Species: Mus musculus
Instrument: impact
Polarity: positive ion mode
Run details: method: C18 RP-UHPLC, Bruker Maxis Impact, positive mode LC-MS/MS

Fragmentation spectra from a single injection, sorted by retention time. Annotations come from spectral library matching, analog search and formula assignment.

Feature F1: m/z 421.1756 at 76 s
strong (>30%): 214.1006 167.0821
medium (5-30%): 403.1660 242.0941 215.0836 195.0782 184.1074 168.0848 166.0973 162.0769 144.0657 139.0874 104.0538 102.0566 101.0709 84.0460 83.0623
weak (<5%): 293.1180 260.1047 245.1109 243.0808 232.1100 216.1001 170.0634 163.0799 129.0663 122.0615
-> Likely formula C16H28N4O7S ([M+H]+, ion C16H29N4O7S+).
Peak formulas, by exact mass: 83.0623 C4H7N2+; 84.0460 C4H6NO+; 101.0709 C4H9N2O+; 102.0566 C4H8NO2+; 104.0538 C4H10NS+; 129.0663 C5H9N2O2+; 139.0874 C7H11N2O+; 144.0657 C6H10NO3+; 162.0769 C6H12NO4+; 166.0973 C8H12N3O+; 167.0821 C8H11N2O2+; 184.1074 C8H14N3O2+; 214.1006 C9H16N3OS+; 293.1180 C11H21N2O5S+; 403.1660 C16H27N4O6S+ loss of H2O
Structure candidates for C16H28N4O7S [M+H]+, most likely first: COC(=O)C(CCC(=O)O)NC(=O)C(CCSC)NC(=O)C(N)CCC(N)=O (in silico) 19%; not listed 81%

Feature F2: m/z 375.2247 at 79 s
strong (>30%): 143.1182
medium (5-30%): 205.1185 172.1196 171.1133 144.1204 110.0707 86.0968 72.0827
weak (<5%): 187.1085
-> Likely formula C16H30N4O6 ([M+H]+, ion C16H31N4O6+). Likely class: Polypeptides.
Peak formulas, by exact mass: 72.0827 C4H10N+; 86.0968 C5H12N+; 110.0707 C5H8N3+; 143.1182 C7H15N2O+; 171.1133 C8H15N2O2+; 187.1085 C8H15N2O3+; 205.1185 C8H17N2O4+

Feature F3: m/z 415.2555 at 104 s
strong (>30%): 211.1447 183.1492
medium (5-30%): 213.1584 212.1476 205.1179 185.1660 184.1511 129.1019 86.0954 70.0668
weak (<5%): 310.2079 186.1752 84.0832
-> Likely formula C19H34N4O6 ([M+H]+, ion C19H35N4O6+). Likely class: Polypeptides.
Peak formulas, by exact mass: 70.0668 C4H8N+; 86.0954 C5H12N+; 183.1492 C10H19N2O+; 185.1660 C10H21N2O+; 205.1179 C8H17N2O4+; 211.1447 C11H19N2O2+; 213.1584 C11H21N2O2+
Structure candidates for C19H34N4O6 [M+H]+, most likely first: CCC(C)C(NC(=O)C1CCCN1)C(=O)NC(C(=O)NC(CO)C(=O)O)C(C)C (in silico) 12%; CC(C)CC(NC(=O)C1CCCN1)C(=O)NC(C(=O)NC(CO)C(=O)O)C(C)C (in silico) 5%; not listed 83%

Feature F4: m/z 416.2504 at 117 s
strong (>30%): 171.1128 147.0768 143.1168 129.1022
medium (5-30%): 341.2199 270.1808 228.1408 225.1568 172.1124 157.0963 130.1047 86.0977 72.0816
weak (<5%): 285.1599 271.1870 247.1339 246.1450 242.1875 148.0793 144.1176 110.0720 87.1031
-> Likely formula C18H33N5O6 ([M+H]+, ion C18H34N5O6+). Likely class: Polypeptides.
Peak formulas, by exact mass: 72.0816 C4H10N+; 86.0977 C5H12N+; 147.0768 C5H11N2O3+; 157.0963 C7H13N2O2+; 171.1128 C8H15N2O2+; 172.1124 C12H14N+; 225.1568 C7H21N4O4+; 228.1408 C15H18NO+; 246.1450 C10H20N3O4+; 285.1599 C17H21N2O2+; 341.2199 C16H29N4O4+ loss of C2H5NO2
Structure candidates for C18H33N5O6 [M+H]+, most likely first: CCC(C)C(N)C(=O)NCC(=O)NC(C(=O)NC(C)C(=O)NCC(=O)O)C(C)C 19%; CC(C)CC(N)C(=O)NCC(=O)NC(C(=O)NC(C)C(=O)NCC(=O)O)C(C)C (in silico) 16%; not listed 65%

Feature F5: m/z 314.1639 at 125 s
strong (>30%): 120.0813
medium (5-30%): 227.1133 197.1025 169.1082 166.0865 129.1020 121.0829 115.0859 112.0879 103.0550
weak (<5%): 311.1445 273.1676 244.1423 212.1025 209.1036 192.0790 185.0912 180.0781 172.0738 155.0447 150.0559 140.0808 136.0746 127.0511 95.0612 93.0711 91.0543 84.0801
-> No annotation.

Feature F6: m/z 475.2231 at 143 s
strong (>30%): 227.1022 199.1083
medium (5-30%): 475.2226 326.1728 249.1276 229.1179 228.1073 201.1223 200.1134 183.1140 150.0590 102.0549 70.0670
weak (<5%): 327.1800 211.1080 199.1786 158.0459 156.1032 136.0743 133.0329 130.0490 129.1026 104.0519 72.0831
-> Likely formula C20H34N4O7S ([M+H]+, ion C20H35N4O7S+). Likely class: Polypeptides.
Peak formulas, by exact mass: 70.0670 C4H8N+; 102.0549 C4H8NO2+; 104.0519 C4H10NS+; 150.0590 C5H12NO2S+; 183.1140 C9H15N2O2+; 199.1083 C9H15N2O3+; 201.1223 C9H17N2O3+; 227.1022 C10H15N2O4+; 229.1179 C10H17N2O4+; 475.2226 C20H35N4O7S+ (precursor)
Structure candidates for C20H34N4O7S [M+H]+, most likely first: CSCCC(NC(=O)C(NC(=O)C(CCC(=O)O)NC(=O)C1CCCN1)C(C)C)C(=O)O (in silico) 23%; not listed 77%

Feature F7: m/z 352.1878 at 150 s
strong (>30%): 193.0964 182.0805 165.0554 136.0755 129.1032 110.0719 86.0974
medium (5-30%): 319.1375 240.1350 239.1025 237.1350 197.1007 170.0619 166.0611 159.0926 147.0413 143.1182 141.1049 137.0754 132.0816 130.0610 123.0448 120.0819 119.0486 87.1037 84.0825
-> Likely formula C17H25N3O5 ([M+H]+, ion C17H26N3O5+). Likely class: Polypeptides.
Peak formulas, by exact mass: 84.0825 C5H10N+; 86.0974 C5H12N+; 110.0719 C5H8N3+; 119.0486 C8H7O+; 123.0448 C7H7O2+; 130.0610 C4H8N3O2+; 132.0816 C9H10N+; 136.0755 C8H10NO+; 143.1182 C7H15N2O+; 147.0413 C4H7N2O4+; 159.0926 C10H11N2+; 165.0554 C9H9O3+; 170.0619 C11H8NO+; 182.0805 C9H12NO3+; 193.0964 C10H13N2O2+; 239.1025 C11H15N2O4+; 240.1350 C11H18N3O3+
Structure candidates for C17H25N3O5 [M+H]+, most likely first: Leu-Gly-Tyr, CC(C)CC(N)C(=O)NCC(=O)NC(Cc1ccc(O)cc1)C(=O)O 51%; Ile-Gly-Tyr, CCC(C)C(N)C(=O)NCC(=O)NC(Cc1ccc(O)cc1)C(=O)O 7%; Gly-Leu-Tyr, CC(C)CC(NC(=O)CN)C(=O)NC(Cc1ccc(O)cc1)C(=O)O 4%; not listed 38%

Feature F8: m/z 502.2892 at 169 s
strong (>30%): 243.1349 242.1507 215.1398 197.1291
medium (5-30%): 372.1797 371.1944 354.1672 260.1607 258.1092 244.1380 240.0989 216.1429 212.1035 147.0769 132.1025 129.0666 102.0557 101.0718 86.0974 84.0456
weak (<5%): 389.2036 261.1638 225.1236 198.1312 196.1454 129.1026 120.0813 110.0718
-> The ion is C22H40N5O8+.
Peak formulas, by exact mass: 84.0456 C4H6NO+; 86.0974 C5H12N+; 101.0718 C4H9N2O+; 102.0557 C4H8NO2+; 110.0718 C5H8N3+; 129.0666 C5H9N2O2+; 132.1025 C6H14NO2+; 147.0769 C5H11N2O3+; 196.1454 C10H18N3O+; 197.1291 C10H17N2O2+; 212.1035 C9H14N3O3+; 215.1398 C10H19N2O3+; 225.1236 C11H17N2O3+; 240.0989 C10H14N3O4+; 242.1507 C11H20N3O3+; 243.1349 C11H19N2O4+; 258.1092 C10H16N3O5+; 260.1607 C11H22N3O4+

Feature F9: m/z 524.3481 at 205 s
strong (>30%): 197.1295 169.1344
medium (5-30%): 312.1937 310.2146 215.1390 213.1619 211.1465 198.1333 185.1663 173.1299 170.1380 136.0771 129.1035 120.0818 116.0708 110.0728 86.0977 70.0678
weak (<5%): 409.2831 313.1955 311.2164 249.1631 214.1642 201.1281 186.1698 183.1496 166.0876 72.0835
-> Likely formula C26H45N5O6 ([M+H]+, ion C26H46N5O6+). Likely class: Polypeptides.
Peak formulas, by exact mass: 86.0977 C5H12N+; 116.0708 C5H10NO2+; 136.0771 C8H10NO+; 166.0876 C9H12NO2+; 169.1344 C9H17N2O+; 173.1299 C8H17N2O2+; 183.1496 C10H19N2O+; 185.1663 C10H21N2O+; 197.1295 C10H17N2O2+; 215.1390 C10H19N2O3+; 310.2146 C16H28N3O3+; 312.1937 C15H26N3O4+
Structure candidates for C26H45N5O6 [M+H]+, most likely first: CC(C)CC(NC(=O)C(N)C(C)C)C(=O)N1CCCC1C(=O)NC(C(=O)N1CCCC1C(=O)O)C(C)C 45%; CCC(C)C(NC(=O)C(N)C(C)C)C(=O)N1CCCC1C(=O)NC(C(=O)N1CCCC1C(=O)O)C(C)C (in silico) 5%; not listed 50%

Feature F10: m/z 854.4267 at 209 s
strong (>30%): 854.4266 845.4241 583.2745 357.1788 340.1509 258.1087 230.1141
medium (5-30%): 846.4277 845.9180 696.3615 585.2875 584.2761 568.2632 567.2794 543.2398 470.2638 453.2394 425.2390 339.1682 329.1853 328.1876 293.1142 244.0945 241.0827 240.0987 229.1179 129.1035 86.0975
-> Unknown.

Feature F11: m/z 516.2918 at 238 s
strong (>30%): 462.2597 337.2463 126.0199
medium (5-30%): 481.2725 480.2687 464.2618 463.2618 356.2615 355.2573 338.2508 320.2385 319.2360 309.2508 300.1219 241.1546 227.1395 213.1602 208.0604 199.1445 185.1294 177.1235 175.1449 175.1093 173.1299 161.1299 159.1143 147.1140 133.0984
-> Likely formula C26H45NO7S ([M+H]+, ion C26H46NO7S+). Likely class: Steroids and steroid derivatives.
Peak formulas, by exact mass: 126.0199 C5H4NO3+; 208.0604 C10H10NO4+
Structure candidates for C26H45NO7S [M+H]+, most likely first: taurohyocholic acid, CC(CCC(=O)NCCS(=O)(=O)O)C1CCC2C3C(O)C(O)C4CC(O)CCC4(C)C3CCC12C 30%; CC(CCC(=O)NCCS(=O)(=O)O)C1CCC2C3(O)CCC4CC(O)CCC4(C)C3CC(O)C12C 5%; CC(CCC(=O)NCCS(=O)(=O)O)C1CCC2C3CC(O)C4CC(O)CCC4(C)C3CC(O)C12C 3%; not listed 62%

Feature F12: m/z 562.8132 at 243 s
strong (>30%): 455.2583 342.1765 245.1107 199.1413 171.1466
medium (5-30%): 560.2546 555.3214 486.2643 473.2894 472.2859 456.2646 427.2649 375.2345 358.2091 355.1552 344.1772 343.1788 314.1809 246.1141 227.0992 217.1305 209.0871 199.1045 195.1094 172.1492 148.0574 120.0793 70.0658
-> Unassigned.

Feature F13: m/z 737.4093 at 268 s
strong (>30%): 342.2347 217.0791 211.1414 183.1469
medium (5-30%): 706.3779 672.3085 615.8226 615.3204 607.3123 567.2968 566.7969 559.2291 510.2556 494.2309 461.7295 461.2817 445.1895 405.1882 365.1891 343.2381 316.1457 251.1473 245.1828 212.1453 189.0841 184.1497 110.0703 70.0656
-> C42H51F2N8O2+ fits the precursor and fragments; [M+H]+ of C42H50F2N8O2. Structure not assigned.
Peak formulas, by exact mass: 70.0656 C4H8N+; 110.0703 C5H8N3+

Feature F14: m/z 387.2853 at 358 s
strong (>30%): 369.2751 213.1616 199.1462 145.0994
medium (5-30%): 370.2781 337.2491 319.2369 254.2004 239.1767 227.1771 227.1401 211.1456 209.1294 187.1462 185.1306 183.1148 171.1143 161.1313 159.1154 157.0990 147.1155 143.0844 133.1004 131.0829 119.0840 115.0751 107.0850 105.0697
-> C25H42O5, seen as [M+H-2H2O]+; assigned to Cholic Acid, Methyl Ester, COC(=O)CCC(C)C1CCC2C3C(O)CC4CC(O)CCC4(C)C3CC(O)C12C. Likely class: Steroids and steroid derivatives.
Peak formulas, by exact mass: 105.0697 C8H9+; 107.0850 C8H11+; 115.0751 C6H11O2+ from *C(C)CCC(=O)OC; 119.0840 C9H11+; 133.1004 C10H13+; 143.0844 C11H11+; 147.1155 C11H15+; 159.1154 C12H15+; 161.1313 C12H17+; 185.1306 C14H17+; 187.1462 C14H19+; 199.1462 C15H19+; 213.1616 C16H21+; 227.1771 C17H23+; 337.2491 C24H33O+ loss of CH6O2; 369.2751 C25H37O2+ loss of H2O
Structure candidates for C25H42O5 [M+H-2H2O]+, most likely first: Cholic Acid, Methyl Ester, COC(=O)CCC(C)C1CCC2C3C(O)CC4CC(O)CCC4(C)C3CC(O)C12C 91%; not listed 9%

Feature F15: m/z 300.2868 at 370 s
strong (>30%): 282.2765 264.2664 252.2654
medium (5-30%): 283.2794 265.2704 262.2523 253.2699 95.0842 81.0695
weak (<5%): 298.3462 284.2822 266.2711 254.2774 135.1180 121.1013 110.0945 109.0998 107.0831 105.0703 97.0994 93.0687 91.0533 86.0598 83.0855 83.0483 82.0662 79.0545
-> C18H37NO2, seen as [M+H]+: SPB 18:1;O2. Compound class: sphingoid base.
Peak formulas, by exact mass: 93.0687 C7H9+; 95.0842 C7H11+; 97.0994 C7H13+; 109.0998 C8H13+; 121.1013 C9H13+; 135.1180 C10H15+; 264.2664 C18H34N+ loss of 2 H2O; 282.2765 C18H36NO+ loss of H2O

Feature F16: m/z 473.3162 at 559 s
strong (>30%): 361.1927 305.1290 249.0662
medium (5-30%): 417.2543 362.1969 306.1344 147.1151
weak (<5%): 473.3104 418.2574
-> Likely formula C29H45O3P ([M+H]+, ion C29H46O3P+). Likely class: Benzene and substituted derivatives.
Peak formulas, by exact mass: 249.0662 C13H14O3P+; 305.1290 C17H22O3P+; 361.1927 C21H30O3P+; 417.2543 C25H38O3P+ loss of C4H8
Structure candidates for C29H45O3P [M+H]+, most likely first: CC(C)(C)c1ccc(OP(C)(=O)Oc2ccc(C(C)(C)C)cc2C(C)(C)C)c(C(C)(C)C)c1 25%; bis(2,4-ditert-butylphenyl) methyl phosphite, COP(Oc1ccc(C(C)(C)C)cc1C(C)(C)C)Oc1ccc(C(C)(C)C)cc1C(C)(C)C 14%; Cc1cc(C(C)(C)C)c(OP(O)Oc2ccc(C(C)(C)C)cc2C(C)(C)C)c(C(C)(C)C)c1 11%; not listed 50%
